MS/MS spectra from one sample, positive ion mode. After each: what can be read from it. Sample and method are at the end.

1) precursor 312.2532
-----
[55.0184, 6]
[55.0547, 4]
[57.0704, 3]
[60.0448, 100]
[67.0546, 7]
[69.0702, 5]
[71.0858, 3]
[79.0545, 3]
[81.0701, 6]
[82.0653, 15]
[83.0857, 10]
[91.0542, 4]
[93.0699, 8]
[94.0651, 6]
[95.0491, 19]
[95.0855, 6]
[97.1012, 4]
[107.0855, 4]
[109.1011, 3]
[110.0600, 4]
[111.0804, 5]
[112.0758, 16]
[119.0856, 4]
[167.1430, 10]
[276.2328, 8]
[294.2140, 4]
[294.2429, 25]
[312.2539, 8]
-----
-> The ion is C18H34NO3+. (p = 0.98). tR 4.7 min.
Peak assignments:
312.2539 precursor
294.2429 C18H32NO2+ loss of H2O
276.2328 C18H30NO+ loss of 2 H2O
167.1430 C11H19O+ loss of C7H15NO2
112.0758 C6H10NO+
111.0804 C7H11O+
95.0855 C7H11+
95.0491 C6H7O+
94.0651 C6H8N+
93.0699 C7H9+
83.0857 C6H11+
82.0653 C5H8N+
81.0701 C6H9+
69.0702 C5H9+
67.0546 C5H7+
60.0448 C2H6NO+
55.0184 C3H3O+

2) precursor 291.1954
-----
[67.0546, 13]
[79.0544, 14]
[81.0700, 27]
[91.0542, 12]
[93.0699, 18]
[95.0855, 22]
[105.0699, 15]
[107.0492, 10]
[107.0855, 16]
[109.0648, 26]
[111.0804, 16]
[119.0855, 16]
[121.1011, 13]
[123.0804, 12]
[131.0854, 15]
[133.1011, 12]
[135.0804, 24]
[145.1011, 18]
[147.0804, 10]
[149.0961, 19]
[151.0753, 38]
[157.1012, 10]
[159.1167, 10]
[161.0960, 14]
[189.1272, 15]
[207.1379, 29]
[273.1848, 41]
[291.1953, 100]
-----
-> The ion is C18H27O3+. (p = 1.00). tR 4.7 min.
Peak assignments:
291.1953 precursor
273.1848 C18H25O2+ loss of H2O
207.1379 C13H19O2+ loss of C5H8O
189.1272 C13H17O+ loss of C5H10O2
161.0960 C11H13O+ loss of C7H14O2
159.1167 C12H15+ loss of C6H12O3
157.1012 C12H13+ loss of C6H14O3
151.0753 C9H11O2+ loss of C9H16O
149.0961 C10H13O+ loss of C8H14O2
147.0804 C10H11O+ loss of C8H16O2
145.1011 C11H13+ loss of C7H14O3
135.0804 C9H11O+ loss of C9H16O2
131.0854 C10H11+ loss of C8H16O3
123.0804 C8H11O+ loss of C10H16O2
119.0855 C9H11+ loss of C9H16O3
111.0804 C7H11O+ loss of C11H16O2
109.0648 C7H9O+ loss of C11H18O2
107.0855 C8H11+ loss of C10H16O3
107.0492 C7H7O+ loss of C11H20O2
105.0699 C8H9+ loss of C10H18O3
95.0855 C7H11+ loss of C11H16O3
93.0699 C7H9+ loss of C11H18O3
91.0542 C7H7+
81.0700 C6H9+
79.0544 C6H7+
67.0546 C5H7+

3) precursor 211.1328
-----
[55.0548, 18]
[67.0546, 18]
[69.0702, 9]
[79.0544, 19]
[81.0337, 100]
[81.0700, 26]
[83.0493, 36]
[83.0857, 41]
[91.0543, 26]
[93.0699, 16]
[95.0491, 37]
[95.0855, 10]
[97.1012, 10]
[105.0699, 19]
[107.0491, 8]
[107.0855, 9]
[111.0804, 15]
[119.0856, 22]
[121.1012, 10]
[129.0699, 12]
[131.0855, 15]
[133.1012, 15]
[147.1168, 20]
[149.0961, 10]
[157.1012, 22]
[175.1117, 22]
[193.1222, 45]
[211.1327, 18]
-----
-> The ion is C12H19O3+. (p = 1.00). tR 4.7 min.
Peak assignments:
211.1327 precursor
193.1222 C12H17O2+ loss of H2O
175.1117 C12H15O+ loss of 2 H2O
157.1012 C12H13+ loss of 3 H2O
149.0961 C10H13O+ loss of C2H6O2
131.0855 C10H11+ loss of C2H8O3
129.0699 C10H9+ loss of C2H10O3
119.0856 C9H11+ loss of C3H8O3
111.0804 C7H11O+ loss of C5H8O2
107.0855 C8H11+ loss of C4H8O3
107.0491 C7H7O+ loss of C5H12O2
105.0699 C8H9+ loss of C4H10O3
97.1012 C7H13+ loss of C5H6O3
95.0855 C7H11+ loss of C5H8O3
95.0491 C6H7O+ loss of C6H12O2
93.0699 C7H9+ loss of C5H10O3
91.0543 C7H7+ loss of C5H12O3
83.0857 C6H11+ loss of C6H8O3
83.0493 C5H7O+ loss of C7H12O2
81.0700 C6H9+ loss of C6H10O3
81.0337 C5H5O+ loss of C7H14O2
79.0544 C6H7+ loss of C6H12O3
69.0702 C5H9+ loss of C7H10O3
67.0546 C5H7+ loss of C7H12O3
55.0548 C4H7+ loss of C8H12O3

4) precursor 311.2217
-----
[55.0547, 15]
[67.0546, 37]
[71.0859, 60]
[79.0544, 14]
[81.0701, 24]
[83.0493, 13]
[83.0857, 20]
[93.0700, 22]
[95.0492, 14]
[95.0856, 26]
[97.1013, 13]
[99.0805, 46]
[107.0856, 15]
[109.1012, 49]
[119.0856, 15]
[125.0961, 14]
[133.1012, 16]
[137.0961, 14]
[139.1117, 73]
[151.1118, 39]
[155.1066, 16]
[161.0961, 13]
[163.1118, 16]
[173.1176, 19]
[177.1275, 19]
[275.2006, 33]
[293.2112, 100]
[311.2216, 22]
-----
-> The ion is C18H31O4+. (p = 1.00). tR 4.7 min.
Peak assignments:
311.2216 precursor
293.2112 C18H29O3+ loss of H2O
275.2006 C18H27O2+ loss of 2 H2O
177.1275 C12H17O+ loss of C6H14O3
173.1176 C9H17O3+ loss of C9H14O
163.1118 C11H15O+ loss of C7H16O3
161.0961 C11H13O+ loss of C7H18O3
155.1066 C9H15O2+ loss of C9H16O2
151.1118 C10H15O+ loss of C8H16O3
139.1117 C9H15O+ loss of C9H16O3
137.0961 C9H13O+ loss of C9H18O3
125.0961 C8H13O+ loss of C10H18O3
119.0856 C9H11+ loss of C9H20O4
109.1012 C8H13+
107.0856 C8H11+
99.0805 C6H11O+
97.1013 C7H13+
95.0856 C7H11+
95.0492 C6H7O+
93.0700 C7H9+
83.0857 C6H11+
83.0493 C5H7O+
81.0701 C6H9+
79.0544 C6H7+
71.0859 C5H11+
67.0546 C5H7+
55.0547 C4H7+

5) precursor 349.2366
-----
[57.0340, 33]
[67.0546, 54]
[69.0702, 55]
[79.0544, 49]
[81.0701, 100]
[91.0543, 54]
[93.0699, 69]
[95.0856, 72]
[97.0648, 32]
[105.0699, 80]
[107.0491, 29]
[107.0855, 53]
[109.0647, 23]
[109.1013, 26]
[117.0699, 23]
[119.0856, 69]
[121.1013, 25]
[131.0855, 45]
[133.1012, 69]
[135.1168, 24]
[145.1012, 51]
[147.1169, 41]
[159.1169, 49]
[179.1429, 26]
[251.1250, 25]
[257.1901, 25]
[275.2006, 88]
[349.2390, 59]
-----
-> The ion is C21H33O4+. (p = 1.00). tR 4.7 min.
Chance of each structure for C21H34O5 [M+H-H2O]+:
CCC=CCC1C(=O)C=CC1CCCCCCCC(=O)OCC(O)CO: 0.21
something else: 0.79
Peak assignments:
349.2390 precursor
275.2006 C18H27O2+ loss of C3H6O2
257.1901 C18H25O+ loss of C3H8O3
179.1429 C12H19O+ loss of C9H14O3
159.1169 C12H15+ loss of C9H18O4
145.1012 C11H13+
131.0855 C10H11+
119.0856 C9H11+
117.0699 C9H9+
109.1013 C8H13+
109.0647 C7H9O+
107.0855 C8H11+
107.0491 C7H7O+
105.0699 C8H9+
97.0648 C6H9O+
95.0856 C7H11+
93.0699 C7H9+
91.0543 C7H7+
81.0701 C6H9+
79.0544 C6H7+
69.0702 C5H9+
67.0546 C5H7+
57.0340 C3H5O+

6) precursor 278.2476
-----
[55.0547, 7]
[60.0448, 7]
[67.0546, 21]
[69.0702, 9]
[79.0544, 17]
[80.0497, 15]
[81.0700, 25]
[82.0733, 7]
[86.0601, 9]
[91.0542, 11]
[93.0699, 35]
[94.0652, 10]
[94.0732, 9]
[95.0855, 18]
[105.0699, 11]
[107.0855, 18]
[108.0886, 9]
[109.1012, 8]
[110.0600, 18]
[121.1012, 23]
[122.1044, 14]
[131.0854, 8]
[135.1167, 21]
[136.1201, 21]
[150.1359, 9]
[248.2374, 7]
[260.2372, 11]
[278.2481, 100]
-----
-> The ion is C18H32NO+. (p = 0.98). tR 4.8 min.
Peak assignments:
278.2481 precursor
260.2372 C18H30N+ loss of H2O
248.2374 C17H30N+ loss of CH2O
131.0854 C10H11+ loss of C8H21NO
110.0600 C6H8NO+ loss of C12H24
109.1012 C8H13+ loss of C10H19NO
107.0855 C8H11+ loss of C10H21NO
105.0699 C8H9+ loss of C10H23NO
95.0855 C7H11+ loss of C11H21NO
94.0652 C6H8N+ loss of C12H24O
93.0699 C7H9+ loss of C11H23NO
91.0542 C7H7+ loss of C11H25NO
86.0601 C4H8NO+ loss of C14H24
81.0700 C6H9+ loss of C12H23NO
80.0497 C5H6N+ loss of C13H26O
79.0544 C6H7+ loss of C12H25NO
69.0702 C5H9+
67.0546 C5H7+
60.0448 C2H6NO+
55.0547 C4H7+

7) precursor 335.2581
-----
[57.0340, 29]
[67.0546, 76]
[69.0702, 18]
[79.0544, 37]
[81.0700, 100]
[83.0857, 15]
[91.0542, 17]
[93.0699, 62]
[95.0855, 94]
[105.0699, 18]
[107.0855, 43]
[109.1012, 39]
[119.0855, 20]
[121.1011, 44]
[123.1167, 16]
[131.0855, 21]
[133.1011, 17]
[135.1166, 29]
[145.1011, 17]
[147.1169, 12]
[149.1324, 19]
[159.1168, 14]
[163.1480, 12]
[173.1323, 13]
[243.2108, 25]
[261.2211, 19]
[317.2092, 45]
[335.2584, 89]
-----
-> The ion is C21H35O3+. (p = 1.00). tR 4.7 min.
Peak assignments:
335.2584 precursor
261.2211 C18H29O+ loss of C3H6O2
243.2108 C18H27+ loss of C3H8O3
173.1323 C13H17+ loss of C8H18O3
163.1480 C12H19+ loss of C9H16O3
159.1168 C12H15+ loss of C9H20O3
149.1324 C11H17+ loss of C10H18O3
145.1011 C11H13+ loss of C10H22O3
131.0855 C10H11+
123.1167 C9H15+
119.0855 C9H11+
109.1012 C8H13+
107.0855 C8H11+
105.0699 C8H9+
95.0855 C7H11+
93.0699 C7H9+
91.0542 C7H7+
83.0857 C6H11+
81.0700 C6H9+
79.0544 C6H7+
69.0702 C5H9+
67.0546 C5H7+
57.0340 C3H5O+

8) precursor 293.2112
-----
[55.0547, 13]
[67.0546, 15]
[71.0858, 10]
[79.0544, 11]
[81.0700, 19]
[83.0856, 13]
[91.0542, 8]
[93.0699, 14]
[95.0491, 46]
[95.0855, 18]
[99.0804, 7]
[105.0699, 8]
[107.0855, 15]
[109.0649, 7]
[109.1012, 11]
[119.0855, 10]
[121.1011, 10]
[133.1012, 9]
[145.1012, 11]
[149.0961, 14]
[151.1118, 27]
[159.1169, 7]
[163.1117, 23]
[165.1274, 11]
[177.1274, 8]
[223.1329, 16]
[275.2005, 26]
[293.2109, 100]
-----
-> The ion is C18H29O3+. (p = 1.00). tR 4.7 min.
Peak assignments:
293.2109 precursor
275.2005 C18H27O2+ loss of H2O
223.1329 C13H19O3+ loss of C5H10
177.1274 C12H17O+ loss of C6H12O2
165.1274 C11H17O+ loss of C7H12O2
163.1117 C11H15O+ loss of C7H14O2
159.1169 C12H15+ loss of C6H14O3
151.1118 C10H15O+ loss of C8H14O2
149.0961 C10H13O+ loss of C8H16O2
145.1012 C11H13+ loss of C7H16O3
119.0855 C9H11+ loss of C9H18O3
109.1012 C8H13+ loss of C10H16O3
109.0649 C7H9O+ loss of C11H20O2
107.0855 C8H11+ loss of C10H18O3
105.0699 C8H9+ loss of C10H20O3
99.0804 C6H11O+ loss of C12H18O2
95.0855 C7H11+ loss of C11H18O3
95.0491 C6H7O+ loss of C12H22O2
93.0699 C7H9+
91.0542 C7H7+
83.0856 C6H11+
81.0700 C6H9+
79.0544 C6H7+
71.0858 C5H11+
67.0546 C5H7+
55.0547 C4H7+

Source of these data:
Source given for the study: environmental samples
Instrument: Q Exactive
Method: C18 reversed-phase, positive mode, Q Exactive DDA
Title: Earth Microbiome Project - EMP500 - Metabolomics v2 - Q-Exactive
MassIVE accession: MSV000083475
